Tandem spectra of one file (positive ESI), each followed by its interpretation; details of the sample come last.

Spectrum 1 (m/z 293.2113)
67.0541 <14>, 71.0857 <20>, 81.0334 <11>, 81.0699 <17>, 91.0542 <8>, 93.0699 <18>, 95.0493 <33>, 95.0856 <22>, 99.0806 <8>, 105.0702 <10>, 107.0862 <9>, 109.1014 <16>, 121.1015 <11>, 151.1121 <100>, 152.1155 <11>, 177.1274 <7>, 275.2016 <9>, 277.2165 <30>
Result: Ion formula C18H29O3+; adduct and structure open. It comes off at 1326 s.
Fragment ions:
275.2016 C18H27O2+ loss of H2O
177.1274 C12H17O+ loss of C6H12O2
151.1121 C10H15O+ loss of C8H14O2
121.1015 C9H13+ loss of C9H16O3
109.1014 C8H13+ loss of C10H16O3
107.0862 C8H11+ loss of C10H18O3
105.0702 C8H9+ loss of C10H20O3
99.0806 C6H11O+ loss of C12H18O2
95.0856 C7H11+ loss of C11H18O3
95.0493 C6H7O+ loss of C12H22O2
93.0699 C7H9+
91.0542 C7H7+
81.0699 C6H9+
81.0334 C5H5O+
71.0857 C5H11+
67.0541 C5H7+

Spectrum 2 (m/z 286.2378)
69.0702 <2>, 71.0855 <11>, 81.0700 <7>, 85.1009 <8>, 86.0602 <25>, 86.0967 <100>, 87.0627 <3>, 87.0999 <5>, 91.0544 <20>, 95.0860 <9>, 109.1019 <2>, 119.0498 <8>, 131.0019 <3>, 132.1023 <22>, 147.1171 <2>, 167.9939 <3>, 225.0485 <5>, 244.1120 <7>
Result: C16H31NO3, [M+H]+: Leu-C10:0 or an isomer (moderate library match). CCCCCCCCCC(=O)NC(CC(C)C)C(=O)O. It comes off at 1327 s.
Fragment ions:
132.1023 C6H14NO2+ loss of C10H18O
95.0860 C7H11+ loss of C9H21NO3
86.0967 C5H12N+
85.1009 C6H13+
81.0700 C6H9+
71.0855 C5H11+
69.0702 C5H9+

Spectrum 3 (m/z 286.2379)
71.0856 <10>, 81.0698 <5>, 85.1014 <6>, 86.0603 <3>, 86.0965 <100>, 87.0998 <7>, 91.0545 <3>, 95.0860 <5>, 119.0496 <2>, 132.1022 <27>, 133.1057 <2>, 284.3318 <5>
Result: Likely formula C16H31NO3 ([M+H]+, ion C16H32NO3+). It comes off at 1332 s.
Candidates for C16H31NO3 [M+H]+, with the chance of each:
Leu-C10:0, CCCCCCCCCC(=O)NC(CC(C)C)C(=O)O: 30%
not listed: 70%
Fragment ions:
132.1022 C6H14NO2+ loss of C10H18O
95.0860 C7H11+ loss of C9H21NO3
86.0965 C5H12N+
85.1014 C6H13+
81.0698 C6H9+
71.0856 C5H11+

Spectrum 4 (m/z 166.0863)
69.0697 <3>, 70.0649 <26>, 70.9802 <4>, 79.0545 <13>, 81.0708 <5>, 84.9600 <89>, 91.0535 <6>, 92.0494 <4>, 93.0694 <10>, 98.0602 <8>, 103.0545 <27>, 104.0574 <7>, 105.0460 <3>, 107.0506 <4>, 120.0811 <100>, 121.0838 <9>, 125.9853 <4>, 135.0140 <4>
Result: Ion formula C9H12NO2+; adduct and structure open. May be an in-source fragment. It comes off at 1340 s.
Fragment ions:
120.0811 C8H10N+ loss of CH2O2
103.0545 C8H7+ loss of CH5NO2
98.0602 C5H8NO+ loss of C4H4O
93.0694 C7H9+ loss of C2H3NO2
92.0494 C6H6N+ loss of C3H6O2
91.0535 C7H7+ loss of C2H5NO2
81.0708 C6H9+ loss of C3H3NO2
79.0545 C6H7+ loss of C3H5NO2
70.0649 C4H8N+ loss of C5H4O2

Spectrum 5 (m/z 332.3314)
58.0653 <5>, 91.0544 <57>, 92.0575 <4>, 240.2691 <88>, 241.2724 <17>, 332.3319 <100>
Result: Benzyl-dimethyl-tetradecylammonium, CCCCCCCCCCCCCC[N+](C)(C)Cc1ccccc1 or a close isomer (C23H42N, [M]+). Class: Benzene and substituted derivatives. It comes off at 1347 s.
Candidates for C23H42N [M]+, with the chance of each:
Benzyl-dimethyl-tetradecylammonium, CCCCCCCCCCCCCC[N+](C)(C)Cc1ccccc1: 96%
not listed: 4%
Fragment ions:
332.3319 C23H42N+ precursor
240.2691 C16H34N+ loss of C7H8
91.0544 C7H7+
58.0653 C3H8N+

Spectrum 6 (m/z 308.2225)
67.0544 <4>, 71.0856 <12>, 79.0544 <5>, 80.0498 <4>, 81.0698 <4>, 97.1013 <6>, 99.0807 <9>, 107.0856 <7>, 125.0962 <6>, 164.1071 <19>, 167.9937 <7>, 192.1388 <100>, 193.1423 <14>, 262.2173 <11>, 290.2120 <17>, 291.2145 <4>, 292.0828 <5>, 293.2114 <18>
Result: Ion formula C18H30NO3+; adduct and structure open. It comes off at 1347 s.
Fragment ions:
290.2120 C18H28NO2+ loss of H2O
262.2173 C17H28NO+ loss of CH2O2
192.1388 C12H18NO+ loss of C6H12O2
164.1071 C10H14NO+ loss of C8H16O2
125.0962 C8H13O+ loss of C10H17NO2
107.0856 C8H11+
99.0807 C6H11O+
97.1013 C7H13+
81.0698 C6H9+
79.0544 C6H7+
71.0856 C5H11+
67.0544 C5H7+

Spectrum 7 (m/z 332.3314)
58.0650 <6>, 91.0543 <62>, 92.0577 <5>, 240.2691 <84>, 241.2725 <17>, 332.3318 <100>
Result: Benzyl-dimethyl-tetradecylammonium, CCCCCCCCCCCCCC[N+](C)(C)Cc1ccccc1 or a close isomer (C23H42N, [M]+). Class: Benzene and substituted derivatives. It comes off at 1349 s.
Candidates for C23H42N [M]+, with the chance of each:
Benzyl-dimethyl-tetradecylammonium, CCCCCCCCCCCCCC[N+](C)(C)Cc1ccccc1: 96%
not listed: 4%
Fragment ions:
332.3318 C23H42N+ precursor
240.2691 C16H34N+ loss of C7H8
91.0543 C7H7+
58.0650 C3H8N+

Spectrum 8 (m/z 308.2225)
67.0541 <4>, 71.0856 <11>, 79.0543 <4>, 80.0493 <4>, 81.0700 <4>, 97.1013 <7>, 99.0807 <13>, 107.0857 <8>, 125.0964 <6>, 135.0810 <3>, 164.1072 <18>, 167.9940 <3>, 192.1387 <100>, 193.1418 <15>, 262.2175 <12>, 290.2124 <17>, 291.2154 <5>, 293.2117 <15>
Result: Ion formula C18H30NO3+; adduct and structure open. It comes off at 1349 s.
Fragment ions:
290.2124 C18H28NO2+ loss of H2O
262.2175 C17H28NO+ loss of CH2O2
192.1387 C12H18NO+ loss of C6H12O2
164.1072 C10H14NO+ loss of C8H16O2
125.0964 C8H13O+ loss of C10H17NO2
107.0857 C8H11+
99.0807 C6H11O+
97.1013 C7H13+
81.0700 C6H9+
79.0543 C6H7+
71.0856 C5H11+

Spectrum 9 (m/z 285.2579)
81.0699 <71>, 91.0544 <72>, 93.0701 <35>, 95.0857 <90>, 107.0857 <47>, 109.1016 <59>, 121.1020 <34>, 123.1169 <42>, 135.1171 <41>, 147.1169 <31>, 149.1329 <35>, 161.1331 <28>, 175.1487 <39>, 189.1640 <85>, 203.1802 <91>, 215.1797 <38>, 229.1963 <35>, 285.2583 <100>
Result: Ion formula C21H33+; adduct and structure open. It comes off at 1349 s.
Candidates, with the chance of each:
pregnanediol, CC(O)C1CCC2C3CCC4CC(O)CCC4(C)C3CCC12C as [M+H-2H2O]+: 30%
C=C1CCC(=CC=C2CCCC3(C)C(C)CCC23)CC1C as [M+H]+: 6%
bolasterone m, CC1CC2CC(O)CCC2(C)C2CCC3(C)C(CCC3(C)O)C12 as [M+H-2H2O]+: 3%
not listed: 61%
Fragment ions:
285.2583 C21H33+ precursor
229.1963 C17H25+ loss of C4H8
215.1797 C16H23+ loss of C5H10
203.1802 C15H23+ loss of C6H10
189.1640 C14H21+ loss of C7H12
175.1487 C13H19+ loss of C8H14
161.1331 C12H17+ loss of C9H16
149.1329 C11H17+ loss of C10H16
147.1169 C11H15+ loss of C10H18
135.1171 C10H15+ loss of C11H18
123.1169 C9H15+ loss of C12H18
121.1020 C9H13+ loss of C12H20
109.1016 C8H13+ loss of C13H20
107.0857 C8H11+ loss of C13H22
95.0857 C7H11+ loss of C14H22
93.0701 C7H9+ loss of C14H24
91.0544 C7H7+ loss of C14H26
81.0699 C6H9+

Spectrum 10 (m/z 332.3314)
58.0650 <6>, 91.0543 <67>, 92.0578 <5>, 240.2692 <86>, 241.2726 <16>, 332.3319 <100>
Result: Benzyl-dimethyl-tetradecylammonium, CCCCCCCCCCCCCC[N+](C)(C)Cc1ccccc1 or a close isomer (C23H42N, [M]+). Class: Benzene and substituted derivatives. It comes off at 1352 s.
Candidates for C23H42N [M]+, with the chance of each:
Benzyl-dimethyl-tetradecylammonium, CCCCCCCCCCCCCC[N+](C)(C)Cc1ccccc1: 96%
not listed: 4%
Fragment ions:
332.3319 C23H42N+ precursor
240.2692 C16H34N+ loss of C7H8
91.0543 C7H7+
58.0650 C3H8N+

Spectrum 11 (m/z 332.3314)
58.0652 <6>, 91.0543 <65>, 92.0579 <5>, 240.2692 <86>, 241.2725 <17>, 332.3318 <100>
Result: Benzyl-dimethyl-tetradecylammonium, CCCCCCCCCCCCCC[N+](C)(C)Cc1ccccc1 or a close isomer (C23H42N, [M]+). It comes off at 1354 s.
Candidates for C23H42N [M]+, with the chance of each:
Benzyl-dimethyl-tetradecylammonium, CCCCCCCCCCCCCC[N+](C)(C)Cc1ccccc1: 96%
not listed: 4%
Fragment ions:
332.3318 C23H42N+ precursor
240.2692 C16H34N+ loss of C7H8
91.0543 C7H7+
58.0652 C3H8N+

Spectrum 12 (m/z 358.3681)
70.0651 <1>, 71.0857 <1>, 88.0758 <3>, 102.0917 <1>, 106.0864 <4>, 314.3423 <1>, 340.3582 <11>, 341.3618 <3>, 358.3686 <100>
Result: Ion formula C22H48NO2+; adduct and structure open. It comes off at 1356 s.
Fragment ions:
358.3686 C22H48NO2+ precursor
340.3582 C22H46NO+ loss of H2O
314.3423 C20H44NO+ loss of C2H4O
71.0857 C5H11+

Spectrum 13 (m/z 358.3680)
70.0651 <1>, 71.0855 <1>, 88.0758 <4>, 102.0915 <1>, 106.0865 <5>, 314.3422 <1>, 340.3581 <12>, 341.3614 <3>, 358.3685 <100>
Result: Ion formula C22H48NO2+; adduct and structure open. It comes off at 1358 s.
Fragment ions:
358.3685 C22H48NO2+ precursor
340.3581 C22H46NO+ loss of H2O
314.3422 C20H44NO+ loss of C2H4O
71.0855 C5H11+

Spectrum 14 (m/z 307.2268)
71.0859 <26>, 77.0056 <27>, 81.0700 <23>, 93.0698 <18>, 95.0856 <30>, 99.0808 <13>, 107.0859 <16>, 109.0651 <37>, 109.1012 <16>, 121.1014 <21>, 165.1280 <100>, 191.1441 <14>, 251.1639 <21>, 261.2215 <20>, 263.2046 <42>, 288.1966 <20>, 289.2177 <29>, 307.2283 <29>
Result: Ion formula C19H31O3+; adduct and structure open. It comes off at 1362 s.
Fragment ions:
307.2283 C19H31O3+ precursor
289.2177 C19H29O2+ loss of H2O
261.2215 C18H29O+ loss of CH2O2
251.1639 C15H23O3+ loss of C4H8
191.1441 C13H19O+ loss of C6H12O2
165.1280 C11H17O+ loss of C8H14O2
121.1014 C9H13+ loss of C10H18O3
109.1012 C8H13+ loss of C11H18O3
109.0651 C7H9O+ loss of C12H22O2
107.0859 C8H11+
99.0808 C6H11O+
95.0856 C7H11+
93.0698 C7H9+
81.0700 C6H9+
71.0859 C5H11+

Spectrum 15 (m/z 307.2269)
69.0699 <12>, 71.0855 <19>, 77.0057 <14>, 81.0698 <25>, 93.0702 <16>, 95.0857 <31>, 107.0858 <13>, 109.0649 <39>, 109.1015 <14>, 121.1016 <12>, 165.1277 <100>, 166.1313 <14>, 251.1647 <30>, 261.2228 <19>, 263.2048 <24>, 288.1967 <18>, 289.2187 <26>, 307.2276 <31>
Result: Ion formula C19H31O3+; adduct and structure open. It comes off at 1363 s.
Fragment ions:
307.2276 C19H31O3+ precursor
261.2228 C18H29O+ loss of CH2O2
251.1647 C15H23O3+ loss of C4H8
165.1277 C11H17O+ loss of C8H14O2
121.1016 C9H13+ loss of C10H18O3
109.1015 C8H13+ loss of C11H18O3
109.0649 C7H9O+ loss of C12H22O2
107.0858 C8H11+
95.0857 C7H11+
93.0702 C7H9+
81.0698 C6H9+
71.0855 C5H11+
69.0699 C5H9+

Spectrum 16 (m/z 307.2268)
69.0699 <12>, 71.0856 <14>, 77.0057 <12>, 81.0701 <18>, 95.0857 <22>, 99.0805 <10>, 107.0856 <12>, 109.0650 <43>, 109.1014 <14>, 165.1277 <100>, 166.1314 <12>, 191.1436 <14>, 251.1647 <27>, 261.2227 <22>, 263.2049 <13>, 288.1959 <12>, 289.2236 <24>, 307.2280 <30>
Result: Ion formula C19H31O3+; adduct and structure open. It comes off at 1364 s.
Fragment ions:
307.2280 C19H31O3+ precursor
261.2227 C18H29O+ loss of CH2O2
251.1647 C15H23O3+ loss of C4H8
191.1436 C13H19O+ loss of C6H12O2
165.1277 C11H17O+ loss of C8H14O2
109.1014 C8H13+ loss of C11H18O3
109.0650 C7H9O+ loss of C12H22O2
107.0856 C8H11+
99.0805 C6H11O+
95.0857 C7H11+
81.0701 C6H9+
71.0856 C5H11+
69.0699 C5H9+

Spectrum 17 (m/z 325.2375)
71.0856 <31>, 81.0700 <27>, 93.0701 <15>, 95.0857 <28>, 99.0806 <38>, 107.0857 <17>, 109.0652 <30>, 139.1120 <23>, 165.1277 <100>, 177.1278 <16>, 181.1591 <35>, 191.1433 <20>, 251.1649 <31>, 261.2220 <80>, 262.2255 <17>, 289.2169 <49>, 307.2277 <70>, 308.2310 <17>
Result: Likely formula C19H32O4 ([M+H]+, ion C19H33O4+). It comes off at 1365 s.
Fragment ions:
307.2277 C19H31O3+ loss of H2O
289.2169 C19H29O2+ loss of 2 H2O
261.2220 C18H29O+ loss of CH2O2 + H2O
251.1649 C15H23O3+ loss of C4H10O
191.1433 C13H19O+ loss of C6H14O3
181.1591 C12H21O+ loss of C7H12O3
177.1278 C12H17O+ loss of C7H16O3
165.1277 C11H17O+ loss of C8H16O3
139.1120 C9H15O+ loss of C10H18O3
109.0652 C7H9O+
107.0857 C8H11+
99.0806 C6H11O+
95.0857 C7H11+
93.0701 C7H9+
81.0700 C6H9+
71.0856 C5H11+

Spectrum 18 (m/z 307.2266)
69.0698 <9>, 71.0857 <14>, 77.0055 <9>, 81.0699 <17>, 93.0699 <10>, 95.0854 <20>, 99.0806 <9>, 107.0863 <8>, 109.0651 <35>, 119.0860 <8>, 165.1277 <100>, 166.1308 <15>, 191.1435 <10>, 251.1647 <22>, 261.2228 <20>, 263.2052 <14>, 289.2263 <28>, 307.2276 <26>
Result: Ion formula C19H31O3+; adduct and structure open. It comes off at 1366 s.
Candidates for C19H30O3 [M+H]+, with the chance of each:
9-(3-methyl-5-pentylfuran-2-yl)non-8-enoic acid, CCCCCc1cc(C)c(C=CCCCCCCC(=O)O)o1: 17%
not listed: 83%
Fragment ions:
307.2276 C19H31O3+ precursor
261.2228 C18H29O+ loss of CH2O2
251.1647 C15H23O3+ loss of C4H8
191.1435 C13H19O+ loss of C6H12O2
165.1277 C11H17O+ loss of C8H14O2
119.0860 C9H11+ loss of C10H20O3
109.0651 C7H9O+ loss of C12H22O2
107.0863 C8H11+
99.0806 C6H11O+
95.0854 C7H11+
93.0699 C7H9+
81.0699 C6H9+
71.0857 C5H11+
69.0698 C5H9+

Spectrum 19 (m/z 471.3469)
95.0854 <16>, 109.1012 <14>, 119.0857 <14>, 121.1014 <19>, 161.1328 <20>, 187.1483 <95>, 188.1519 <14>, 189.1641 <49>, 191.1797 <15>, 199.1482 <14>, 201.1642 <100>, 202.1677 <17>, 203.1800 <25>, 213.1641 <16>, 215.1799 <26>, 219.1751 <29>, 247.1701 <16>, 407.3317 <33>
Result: Likely formula C30H46O4 ([M+H]+, ion C30H47O4+). Class: Prenol lipids. It comes off at 1376 s.
Candidates, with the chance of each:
CC1(C)CCC2(C(=O)O)CCC3(C)C(=CCC4C5(C)CCC(=O)C(C)(CO)C5CCC43C)C2C1 as [M+H]+: 8%
C=C(C)C1CCC2(C(=O)O)CCC3(C)C(CCC4C5(C)CCC(=O)C(C)(C)C5C(O)CC43C)C12 as [M+H]+: 7%
Asiatic Acid, CC1CCC2(C(=O)O)CCC3(C)C(=CCC4C5(C)CC(O)C(O)C(C)(CO)C5CCC43C)C2C1C as [M+H-H2O]+: 3%
not listed: 82%
Fragment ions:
407.3317 C29H43O+ loss of CH2O2 + H2O
247.1701 C16H23O2+
219.1751 C15H23O+
215.1799 C16H23+
213.1641 C16H21+
203.1800 C15H23+
201.1642 C15H21+
199.1482 C15H19+
191.1797 C14H23+
189.1641 C14H21+
187.1483 C14H19+
161.1328 C12H17+
121.1014 C9H13+
119.0857 C9H11+
109.1012 C8H13+
95.0854 C7H11+

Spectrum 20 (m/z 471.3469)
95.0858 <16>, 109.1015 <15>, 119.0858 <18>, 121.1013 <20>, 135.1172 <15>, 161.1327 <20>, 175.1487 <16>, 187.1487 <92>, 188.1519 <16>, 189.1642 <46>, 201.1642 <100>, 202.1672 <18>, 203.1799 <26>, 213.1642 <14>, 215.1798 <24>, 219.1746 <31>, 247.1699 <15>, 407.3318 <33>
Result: Likely formula C30H46O4 ([M+H]+, ion C30H47O4+). Class: Prenol lipids. It comes off at 1376 s.
Candidates, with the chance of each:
CC1(C)CCC2(C(=O)O)CCC3(C)C(=CCC4C5(C)CCC(=O)C(C)(CO)C5CCC43C)C2C1 as [M+H]+: 8%
C=C(C)C1CCC2(C(=O)O)CCC3(C)C(CCC4C5(C)CCC(=O)C(C)(C)C5C(O)CC43C)C12 as [M+H]+: 7%
Asiatic Acid, CC1CCC2(C(=O)O)CCC3(C)C(=CCC4C5(C)CC(O)C(O)C(C)(CO)C5CCC43C)C2C1C as [M+H-H2O]+: 3%
not listed: 82%
Fragment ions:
407.3318 C29H43O+ loss of CH2O2 + H2O
247.1699 C16H23O2+
219.1746 C15H23O+
215.1798 C16H23+
213.1642 C16H21+
203.1799 C15H23+
201.1642 C15H21+
189.1642 C14H21+
187.1487 C14H19+
175.1487 C13H19+
161.1327 C12H17+
135.1172 C10H15+
121.1013 C9H13+
119.0858 C9H11+
109.1015 C8H13+
95.0858 C7H11+

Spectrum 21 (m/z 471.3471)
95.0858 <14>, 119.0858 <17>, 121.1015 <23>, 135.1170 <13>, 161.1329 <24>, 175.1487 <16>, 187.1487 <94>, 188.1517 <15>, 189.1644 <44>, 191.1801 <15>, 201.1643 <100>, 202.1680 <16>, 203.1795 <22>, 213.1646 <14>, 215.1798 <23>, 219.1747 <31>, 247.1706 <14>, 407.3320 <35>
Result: Likely formula C30H46O4 ([M+H]+, ion C30H47O4+). Class: Prenol lipids. It comes off at 1378 s.
Candidates, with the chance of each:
CC1(C)CCC2(C(=O)O)CCC3(C)C(=CCC4C5(C)CCC(=O)C(C)(CO)C5CCC43C)C2C1 as [M+H]+: 8%
C=C(C)C1CCC2(C(=O)O)CCC3(C)C(CCC4C5(C)CCC(=O)C(C)(C)C5C(O)CC43C)C12 as [M+H]+: 7%
Asiatic Acid, CC1CCC2(C(=O)O)CCC3(C)C(=CCC4C5(C)CC(O)C(O)C(C)(CO)C5CCC43C)C2C1C as [M+H-H2O]+: 3%
not listed: 82%
Fragment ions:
407.3320 C29H43O+ loss of CH2O2 + H2O
247.1706 C16H23O2+
219.1747 C15H23O+
215.1798 C16H23+
213.1646 C16H21+
203.1795 C15H23+
201.1643 C15H21+
191.1801 C14H23+
189.1644 C14H21+
187.1487 C14H19+
175.1487 C13H19+
161.1329 C12H17+
135.1170 C10H15+
121.1015 C9H13+
119.0858 C9H11+
95.0858 C7H11+

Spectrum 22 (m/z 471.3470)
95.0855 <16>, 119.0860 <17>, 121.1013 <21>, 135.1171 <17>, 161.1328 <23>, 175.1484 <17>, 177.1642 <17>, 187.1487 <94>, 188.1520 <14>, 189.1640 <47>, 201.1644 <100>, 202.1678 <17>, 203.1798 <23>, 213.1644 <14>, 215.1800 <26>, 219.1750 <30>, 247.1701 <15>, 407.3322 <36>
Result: Likely formula C30H46O4 ([M+H]+, ion C30H47O4+). Class: Prenol lipids. It comes off at 1379 s.
Candidates, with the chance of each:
CC1(C)CCC2(C(=O)O)CCC3(C)C(=CCC4C5(C)CCC(=O)C(C)(CO)C5CCC43C)C2C1 as [M+H]+: 8%
C=C(C)C1CCC2(C(=O)O)CCC3(C)C(CCC4C5(C)CCC(=O)C(C)(C)C5C(O)CC43C)C12 as [M+H]+: 7%
Asiatic Acid, CC1CCC2(C(=O)O)CCC3(C)C(=CCC4C5(C)CC(O)C(O)C(C)(CO)C5CCC43C)C2C1C as [M+H-H2O]+: 3%
not listed: 82%
Fragment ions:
407.3322 C29H43O+ loss of CH2O2 + H2O
247.1701 C16H23O2+
219.1750 C15H23O+
215.1800 C16H23+
213.1644 C16H21+
203.1798 C15H23+
201.1644 C15H21+
189.1640 C14H21+
187.1487 C14H19+
177.1642 C13H21+
175.1484 C13H19+
161.1328 C12H17+
135.1171 C10H15+
121.1013 C9H13+
119.0860 C9H11+
95.0855 C7H11+

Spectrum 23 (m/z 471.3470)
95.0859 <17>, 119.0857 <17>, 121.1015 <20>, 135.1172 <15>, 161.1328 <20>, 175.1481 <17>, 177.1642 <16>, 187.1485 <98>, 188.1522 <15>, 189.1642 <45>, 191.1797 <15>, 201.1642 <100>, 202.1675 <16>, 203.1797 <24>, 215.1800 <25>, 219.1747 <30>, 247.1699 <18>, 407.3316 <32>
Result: Likely formula C30H46O4 ([M+H]+, ion C30H47O4+). It comes off at 1381 s.
Candidates, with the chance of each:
CC1(C)CCC2(C(=O)O)CCC3(C)C(=CCC4C5(C)CCC(=O)C(C)(CO)C5CCC43C)C2C1 as [M+H]+: 8%
C=C(C)C1CCC2(C(=O)O)CCC3(C)C(CCC4C5(C)CCC(=O)C(C)(C)C5C(O)CC43C)C12 as [M+H]+: 7%
Asiatic Acid, CC1CCC2(C(=O)O)CCC3(C)C(=CCC4C5(C)CC(O)C(O)C(C)(CO)C5CCC43C)C2C1C as [M+H-H2O]+: 3%
not listed: 82%
Fragment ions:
407.3316 C29H43O+ loss of CH2O2 + H2O
247.1699 C16H23O2+
219.1747 C15H23O+
215.1800 C16H23+
203.1797 C15H23+
201.1642 C15H21+
191.1797 C14H23+
189.1642 C14H21+
187.1485 C14H19+
177.1642 C13H21+
175.1481 C13H19+
161.1328 C12H17+
135.1172 C10H15+
121.1015 C9H13+
119.0857 C9H11+
95.0859 C7H11+

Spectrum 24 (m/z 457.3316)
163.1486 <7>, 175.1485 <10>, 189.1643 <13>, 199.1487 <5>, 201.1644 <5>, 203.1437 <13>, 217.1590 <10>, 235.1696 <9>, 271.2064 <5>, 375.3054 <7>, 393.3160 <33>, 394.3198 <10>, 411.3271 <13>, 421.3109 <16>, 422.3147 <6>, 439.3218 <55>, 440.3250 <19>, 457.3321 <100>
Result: Likely formula C29H44O4 ([M+H]+, ion C29H45O4+). It comes off at 1395 s.
Fragment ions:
457.3321 C29H45O4+ precursor
439.3218 C29H43O3+ loss of H2O
421.3109 C29H41O2+ loss of 2 H2O
411.3271 C28H43O2+ loss of CH2O2
393.3160 C28H41O+ loss of CH2O2 + H2O
375.3054 C28H39+ loss of CH6O4
271.2064 C19H27O+ loss of C10H18O3
235.1696 C15H23O2+
217.1590 C15H21O+
203.1437 C14H19O+
201.1644 C15H21+
199.1487 C15H19+
189.1643 C14H21+
175.1485 C13H19+
163.1486 C12H19+

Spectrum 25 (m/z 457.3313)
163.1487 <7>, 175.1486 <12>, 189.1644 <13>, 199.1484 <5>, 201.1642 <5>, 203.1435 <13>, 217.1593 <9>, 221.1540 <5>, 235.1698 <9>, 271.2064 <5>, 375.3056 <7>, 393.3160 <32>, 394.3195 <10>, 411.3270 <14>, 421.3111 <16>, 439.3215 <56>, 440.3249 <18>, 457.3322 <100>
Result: Likely formula C29H44O4 ([M+H]+, ion C29H45O4+). It comes off at 1397 s.
Fragment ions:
457.3322 C29H45O4+ precursor
439.3215 C29H43O3+ loss of H2O
421.3111 C29H41O2+ loss of 2 H2O
411.3270 C28H43O2+ loss of CH2O2
393.3160 C28H41O+ loss of CH2O2 + H2O
375.3056 C28H39+ loss of CH6O4
271.2064 C19H27O+ loss of C10H18O3
235.1698 C15H23O2+
221.1540 C14H21O2+
217.1593 C15H21O+
203.1435 C14H19O+
201.1642 C15H21+
199.1484 C15H19+
189.1644 C14H21+
175.1486 C13H19+
163.1487 C12H19+

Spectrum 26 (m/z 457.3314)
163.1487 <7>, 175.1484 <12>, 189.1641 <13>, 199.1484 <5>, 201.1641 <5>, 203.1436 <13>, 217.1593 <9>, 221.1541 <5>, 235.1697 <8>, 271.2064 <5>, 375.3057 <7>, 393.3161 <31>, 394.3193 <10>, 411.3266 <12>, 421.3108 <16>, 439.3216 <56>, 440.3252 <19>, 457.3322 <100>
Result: Likely formula C29H44O4 ([M+H]+, ion C29H45O4+). It comes off at 1400 s.
Fragment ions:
457.3322 C29H45O4+ precursor
439.3216 C29H43O3+ loss of H2O
421.3108 C29H41O2+ loss of 2 H2O
411.3266 C28H43O2+ loss of CH2O2
393.3161 C28H41O+ loss of CH2O2 + H2O
375.3057 C28H39+ loss of CH6O4
271.2064 C19H27O+ loss of C10H18O3
235.1697 C15H23O2+
221.1541 C14H21O2+
217.1593 C15H21O+
203.1436 C14H19O+
201.1641 C15H21+
199.1484 C15H19+
189.1641 C14H21+
175.1484 C13H19+
163.1487 C12H19+

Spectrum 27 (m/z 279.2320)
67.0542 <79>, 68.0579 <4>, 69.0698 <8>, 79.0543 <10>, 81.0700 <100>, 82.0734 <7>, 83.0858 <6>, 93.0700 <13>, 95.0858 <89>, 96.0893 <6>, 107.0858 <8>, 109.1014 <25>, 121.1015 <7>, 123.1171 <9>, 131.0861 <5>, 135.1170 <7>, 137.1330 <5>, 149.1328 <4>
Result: Ion formula C18H31O2+; adduct and structure open. Class: Fatty Acyls. It comes off at 1401 s.
Fragment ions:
149.1328 C11H17+ loss of C7H14O2
137.1330 C10H17+ loss of C8H14O2
135.1170 C10H15+ loss of C8H16O2
131.0861 C10H11+ loss of C8H20O2
123.1171 C9H15+ loss of C9H16O2
121.1015 C9H13+ loss of C9H18O2
109.1014 C8H13+ loss of C10H18O2
107.0858 C8H11+ loss of C10H20O2
95.0858 C7H11+ loss of C11H20O2
93.0700 C7H9+ loss of C11H22O2
83.0858 C6H11+ loss of C12H20O2
81.0700 C6H9+ loss of C12H22O2
79.0543 C6H7+
69.0698 C5H9+
67.0542 C5H7+

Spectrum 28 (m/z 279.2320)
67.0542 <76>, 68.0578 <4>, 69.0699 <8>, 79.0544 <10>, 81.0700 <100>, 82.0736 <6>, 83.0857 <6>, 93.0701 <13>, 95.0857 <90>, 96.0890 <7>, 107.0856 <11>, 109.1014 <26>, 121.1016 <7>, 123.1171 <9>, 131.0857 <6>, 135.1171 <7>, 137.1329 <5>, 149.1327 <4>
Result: Ion formula C18H31O2+; adduct and structure open. Class: Fatty Acyls. It comes off at 1403 s.
Fragment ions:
149.1327 C11H17+ loss of C7H14O2
137.1329 C10H17+ loss of C8H14O2
135.1171 C10H15+ loss of C8H16O2
131.0857 C10H11+ loss of C8H20O2
123.1171 C9H15+ loss of C9H16O2
121.1016 C9H13+ loss of C9H18O2
109.1014 C8H13+ loss of C10H18O2
107.0856 C8H11+ loss of C10H20O2
95.0857 C7H11+ loss of C11H20O2
93.0701 C7H9+ loss of C11H22O2
83.0857 C6H11+ loss of C12H20O2
81.0700 C6H9+ loss of C12H22O2
79.0544 C6H7+
69.0699 C5H9+
67.0542 C5H7+

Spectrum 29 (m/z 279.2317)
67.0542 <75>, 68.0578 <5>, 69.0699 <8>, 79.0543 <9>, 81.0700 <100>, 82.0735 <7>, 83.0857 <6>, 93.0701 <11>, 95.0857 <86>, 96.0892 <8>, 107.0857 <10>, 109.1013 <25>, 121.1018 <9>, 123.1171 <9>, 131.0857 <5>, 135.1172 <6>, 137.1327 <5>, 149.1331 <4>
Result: Ion formula C18H31O2+; adduct and structure open. Class: Fatty Acyls. It comes off at 1406 s.
Fragment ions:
149.1331 C11H17+ loss of C7H14O2
137.1327 C10H17+ loss of C8H14O2
135.1172 C10H15+ loss of C8H16O2
131.0857 C10H11+ loss of C8H20O2
123.1171 C9H15+ loss of C9H16O2
121.1018 C9H13+ loss of C9H18O2
109.1013 C8H13+ loss of C10H18O2
107.0857 C8H11+ loss of C10H20O2
95.0857 C7H11+ loss of C11H20O2
93.0701 C7H9+ loss of C11H22O2
83.0857 C6H11+ loss of C12H20O2
81.0700 C6H9+ loss of C12H22O2
79.0543 C6H7+
69.0699 C5H9+
67.0542 C5H7+

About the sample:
Instrument: maXis
Preparation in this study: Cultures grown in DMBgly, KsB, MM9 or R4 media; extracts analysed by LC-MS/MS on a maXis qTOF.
Study design: Paired omics dataset of Pseudomonas, Streptomyces and Nocardia strains grown in different media, with medium controls and blanks. Metabolites were profiled by LC-MS for molecular networking.
Sample: run type: medium control; medium: KsB
Dataset: Dataset Creation from GNPS Molcular Networking - Pseudomonas, streptomycetes, and Nocardia spp.
Accession: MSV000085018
